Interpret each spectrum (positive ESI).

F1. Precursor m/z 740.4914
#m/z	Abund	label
67.0550	0.395	C5H7+
79.0549	0.418	C6H7+
81.0705	0.849	C6H9+
83.0497	0.442
91.0547	0.489	C7H7+
93.0703	0.873	C7H9+
95.0496	0.540
95.0858	0.484	C7H11+
105.0701	0.689	C8H9+
107.0858	1.000	C8H11+
109.0649	0.359
109.1013	0.441	C8H13+
119.0856	0.629	C9H11+
121.1013	0.292	C9H13+
125.0961	0.428	C8H13O+
131.0855	0.482	C10H11+
133.1010	0.583	C10H13+
143.0852	0.341	C11H11+
145.1011	0.404	C11H13+
147.1166	0.367	C11H15+
157.1013	0.254	C12H13+
159.1164	0.249	C12H15+
Result: Level 3: related to the [M+NH4]+ ion of a known compound, CC1(C)CCC2(C(=O)OC3OC(CO)C(O)C(O)C3O)CCC3(C)C(=CCC4C5(C)CC(O)C(O)C(C)(C)C5C(O)CC43C)C2C1O, with +C4H8 (+56.0626 Da). That gives C40H66O11 ([M+NH4]+). Treat the relationship as a lead only. tR 4.3 min.

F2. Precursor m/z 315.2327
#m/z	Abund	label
79.0551	0.027	C6H7+
81.0707	0.043	C6H9+
83.0501	0.048	C5H7O+
85.0656	0.039	C5H9O+
93.0706	0.025	C7H9+
95.0863	0.038	C7H11+
97.0656	1.000	C6H9O+
109.0655	0.930	C7H9O+
119.0864	0.025	C9H11+
121.1017	0.030	C9H13+
123.0809	0.068	C8H11O+
133.1015	0.035	C10H13+
145.1014	0.034	C11H13+
147.1174	0.027	C11H15+
159.1171	0.028	C12H15+
171.1175	0.025	C13H15+
173.1327	0.027	C13H17+
239.1795	0.026	C18H23+ (loss of C3H8O2)
255.2118	0.026	C19H27+ (loss of C2H4O2)
279.2113	0.026	C21H27+ (loss of 2 H2O)
297.2219	0.094	C21H29O+ (loss of H2O)
315.2327	0.897	C21H31O2+ precursor
Result: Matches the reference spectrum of progesterone. Formula C21H30O2, ion [M+H]+, structure CC(=O)C1CCC2C3CCC4=CC(=O)CCC4(C)C3CCC12C. The isomer CC(=O)C1CCC2C3CC=C4CC(=O)CCC4(C)C3CCC12C fits about as well. Compound class: Steroids and steroid derivatives. tR 4.1 min.

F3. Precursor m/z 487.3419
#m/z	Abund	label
71.0499	0.185	C4H7O+
81.0707	0.226	C6H9+
93.0708	0.216	C7H9+
95.0860	0.311	C7H11+
107.0860	0.595	C8H11+
109.1015	0.225	C8H13+
119.0856	0.286	C9H11+
121.1016	0.248	C9H13+
133.1013	0.311	C10H13+
135.1170	0.736	C10H15+
159.1171	0.323	C12H15+
173.1324	0.224	C13H17+
177.1274	0.248	C12H17O+
195.1380	0.426	C12H19O2+
203.1434	0.385	C14H19O+
215.1432	0.344	C15H19O+
397.2737	0.486	C26H37O3+ (loss of C4H10O2)
411.2888	0.216
415.2869	0.217	C26H39O4+ (loss of C4H8O)
429.3009	0.601	C27H41O4+ (loss of C3H6O)
469.3326	0.322	C30H45O4+ (loss of H2O)
487.3424	1.000	C30H47O5+ precursor
Result: Composition C30H47O5+; not identified further. tR 4.2 min.

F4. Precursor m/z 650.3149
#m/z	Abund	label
55.0551	0.310	C4H7+
83.0497	1.000	C5H7O+
173.0962	0.048	C12H13O+
187.1119	0.024
201.0907	0.065	C13H13O2+
215.1064	0.048
237.1270	0.030
243.1019	0.023
251.1436	0.030
265.1580	0.033
275.1257	0.033
279.1378	0.025
293.1537	0.025
311.1644	0.053	C20H23O3+
325.1779	0.035
353.1734	0.026
357.2055	0.039
385.2002	0.064
403.2104	0.120
455.2061	0.025
457.2579	0.145	C27H37O6+
485.2521	0.560
Result: Likely formula C33H44O12 ([M+NH4]+, ion C33H48NO12+). tR 4.2 min.

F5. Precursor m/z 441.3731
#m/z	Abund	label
67.0550	0.296	C5H7+
81.0707	0.304	C6H9+
93.0707	0.290	C7H9+
95.0862	0.382	C7H11+
105.0704	0.274	C8H9+
107.0859	0.573	C8H11+
109.1016	1.000	C8H13+
119.0859	0.438	C9H11+
121.1021	0.530	C9H13+
123.1173	0.144	C9H15+
131.0857	0.144	C10H11+
133.1015	0.376	C10H13+
135.1172	0.587	C10H15+
145.1015	0.257	C11H13+
147.1168	0.341	C11H15+
149.1327	0.149	C11H17+
159.1171	0.337	C12H15+
161.1327	0.163	C12H17+
215.1805	0.256	C16H23+
405.3533	0.268	C30H45+ (loss of 2 H2O)
423.3651	0.580	C30H47O+ (loss of H2O)
441.3724	0.432	C30H49O2+ precursor
Result: Likely formula C30H48O2 ([M+H]+, ion C30H49O2+). Class: Prenol lipids. tR 4.6 min.
Ranked candidates: Soyaspongenol C, CC1(C)C=CC2(C)CCC3(C)C(=CCC4C5(C)CCC(O)C(C)(CO)C5CCC43C)C2C1 as [M+H]+: 0.14; soyasapogenol B, CC1(C)CC(O)C2(C)CCC3(C)C(=CCC4C5(C)CCC(O)C(C)(CO)C5CCC43C)C2C1 as [M+H-H2O]+: 0.08; CC1C(=O)CCC2C1(C)CCC1C2(C)CCC2(C)C3CC(C)(CO)CCC3(CO)CCC12C as [M+H-H2O]+: 0.03; other: 0.75

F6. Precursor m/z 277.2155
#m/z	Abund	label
55.0550	0.113	C4H7+
67.0550	0.227	C5H7+
69.0706	0.153	C5H9+
79.0548	0.600	C6H7+
81.0704	0.324	C6H9+
83.0861	0.071	C6H11+
91.0546	0.162	C7H7+
93.0703	1.000	C7H9+
95.0859	0.238	C7H11+
105.0700	0.103	C8H9+
107.0857	0.492	C8H11+
109.1015	0.131	C8H13+
119.0854	0.101	C9H11+
121.1012	0.557	C9H13+
131.0852	0.046	C10H11+
133.1012	0.128	C10H13+
135.1166	0.538	C10H15+
145.1010	0.051	C11H13+
147.1163	0.092	C11H15+
149.1324	0.196	C11H17+
159.1164	0.067	C12H15+
277.2156	0.628	C18H29O2+ precursor
Result: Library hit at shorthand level: FA 18:3;O | C18H30O3 | [M+H-H2O]+. The places of the oxygens and of any double bond are not determined. tR 4.3 min.

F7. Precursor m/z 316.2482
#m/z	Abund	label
70.0659	0.032
72.0453	0.043	C3H6NO+
88.0764	0.054	C4H10NO+
106.0867	0.117	C4H12NO2+
116.0709	1.000	C5H10NO2+
134.0813	0.158	C5H12NO3+
Result: Composition C17H34NO4+; not identified further. Class: Fatty Acyls. tR 4.7 min.

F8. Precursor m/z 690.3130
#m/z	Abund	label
55.0553	0.332	C4H7+
83.0501	0.768	C5H7O+
93.0705	0.062	C7H9+
95.0498	0.059	C6H7O+
123.0444	0.044	C7H7O2+
127.0758	0.190	C7H11O2+
155.0707	1.000	C8H11O3+
215.0713	0.146	C13H11O3+
239.1073	0.022
243.1033	0.126	C15H15O3+
257.1175	0.038
285.1127	0.452	C17H17O4+
317.1390	0.067	C18H21O5+
393.1711	0.022
411.1798	0.043	C24H27O6+
453.1933	0.024
471.2019	0.042	C26H31O8+
581.2427	0.044	C32H37O10+
613.2649	0.106	C33H41O11+ (loss of C2H7NO2)
Result: Composition C35H48NO13+; not identified further. This ion alone may not settle the call. tR 4.2 min.

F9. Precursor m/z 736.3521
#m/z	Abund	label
55.0551	0.318	C4H7+
81.0703	0.124	C6H9+
83.0497	1.000	C5H7O+
91.0545	0.054	C7H7+
93.0705	0.171	C7H9+
95.0494	0.121	C6H7O+
95.0859	0.089	C7H11+
105.0702	0.138	C8H9+
107.0857	0.152	C8H11+
109.0648	0.112	C7H9O+
109.1012	0.091	C8H13+
119.0856	0.107	C9H11+
125.0961	0.053	C8H13O+
131.0857	0.125	C10H11+
133.1009	0.053	C10H13+
145.1007	0.095	C11H13+
147.1162	0.056
155.0699	0.121	C8H11O3+
323.1647	0.053	C21H23O3+
461.2153	0.100
543.2589	0.360	C30H39O9+
736.3535	0.322	C37H54NO14+ precursor
Result: Likely formula C37H50O14 ([M+NH4]+, ion C37H54NO14+). tR 4.2 min.

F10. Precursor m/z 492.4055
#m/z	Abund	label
81.0707	0.040
93.0160	0.027
95.0861	0.139	C7H11+
107.0862	0.088	C8H11+
109.1021	0.091	C8H13+
119.0859	0.126	C9H11+
121.1019	0.121	C9H13+
133.1014	0.129	C10H13+
135.1177	0.030
145.1015	0.143	C11H13+
159.1169	0.234	C12H15+
175.1483	0.116	C13H19+
177.1638	0.184	C13H21+
189.1642	0.132	C14H21+
191.1808	0.033
201.1642	1.000	C15H21+
215.1802	0.101	C16H23+
233.1899	0.252	C16H25O+
323.3009	0.032
421.3455	0.149
439.3571	0.159	C30H47O2+ (loss of 2 H2O + NH3)
457.3698	0.215	C30H49O3+ (loss of H2O + NH3)
Result: Likely formula C30H50O4 ([M+NH4]+, ion C30H54NO4+). Class: Prenol lipids. tR 4.5 min.
Ranked candidates for C30H50O4 [M+NH4]+: Soyasapogenol A, CC1(C)CC2C3=CCC4C5(C)CCC(O)C(C)(CO)C5CCC4(C)C3(C)CCC2(C)C(O)C1O: 0.18; CC1(C)CC2C3=CCC4C5(C)CC(O)C(O)C(C)(C)C5CCC4(C)C3(C)C(O)CC2(C)CC1O: 0.03; other: 0.79

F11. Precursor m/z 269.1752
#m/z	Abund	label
55.0552	0.156	C4H7+
57.0346	0.469	C3H5O+
67.0552	0.785	C5H7+
69.0709	0.242	C5H9+
79.0551	0.441	C6H7+
81.0707	1.000	C6H9+
83.0499	0.178	C5H7O+
83.0864	0.244	C6H11+
91.0549	0.214	C7H7+
93.0706	0.833	C7H9+
95.0864	0.306	C7H11+
97.0654	0.211	C6H9O+
107.0862	0.435	C8H11+
117.0702	0.142	C9H9+
121.1018	0.323	C9H13+
131.0859	0.204	C10H11+
133.1016	0.193	C10H13+
149.1327	0.461	C11H17+
155.1070	0.218	C9H15O2+
159.1169	0.189	C12H15+
195.1383	0.173	C12H19O2+ (loss of C3H6O2)
269.1741	0.840	C15H25O4+ precursor
Result: Composition C15H25O4+; not identified further. tR 4.4 min.

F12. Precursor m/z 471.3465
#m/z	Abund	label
81.0706	0.081	C6H9+
95.0862	0.088	C7H11+
105.0706	0.032	C8H9+
107.0861	0.092	C8H11+
109.1014	0.034	C8H13+
119.0863	0.093	C9H11+
121.1014	0.035	C9H13+
123.0813	0.038	C8H11O+
123.1171	0.037	C9H15+
133.1015	0.041	C10H13+
135.1169	0.029	C10H15+
161.1329	0.037	C12H17+
175.1485	0.081	C13H19+
189.1636	0.081	C14H21+
217.1590	0.033	C15H21O+
235.1689	0.044
317.2132	0.022	C20H29O3+
414.0385	0.024
425.3437	0.110	C29H45O2+ (loss of CH2O2)
435.3260	0.035	C30H43O2+ (loss of 2 H2O)
453.3375	0.131	C30H45O3+ (loss of H2O)
471.3479	1.000	C30H47O4+ precursor
Result: C30H46O4, [M+H]+: enoxolone or an isomer (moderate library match). CC1(C(=O)O)CCC2(C)CCC3(C)C(=CC(=O)C4C5(C)CCC(O)C(C)(C)C5CCC43C)C2C1 Ambiguous: CC1(C(=O)O)CCC2(C)CCC3(C)C(=C2C1)CC(=O)C1C2(C)CCC(O)C(C)(C)C2CCC13C fits too. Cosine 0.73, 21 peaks. tR 4.6 min.

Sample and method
Source: Astrotrichilia valiandra
Instrument: Q Exactive
Study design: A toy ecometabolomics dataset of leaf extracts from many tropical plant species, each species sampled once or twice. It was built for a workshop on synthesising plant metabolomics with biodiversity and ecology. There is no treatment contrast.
Run details: method: Q Exactive, reverse phase C18, ESI positive; material: leaves; extract: ethyl acetate (100%)
Dataset: sdiv ecometabolomics toydataset
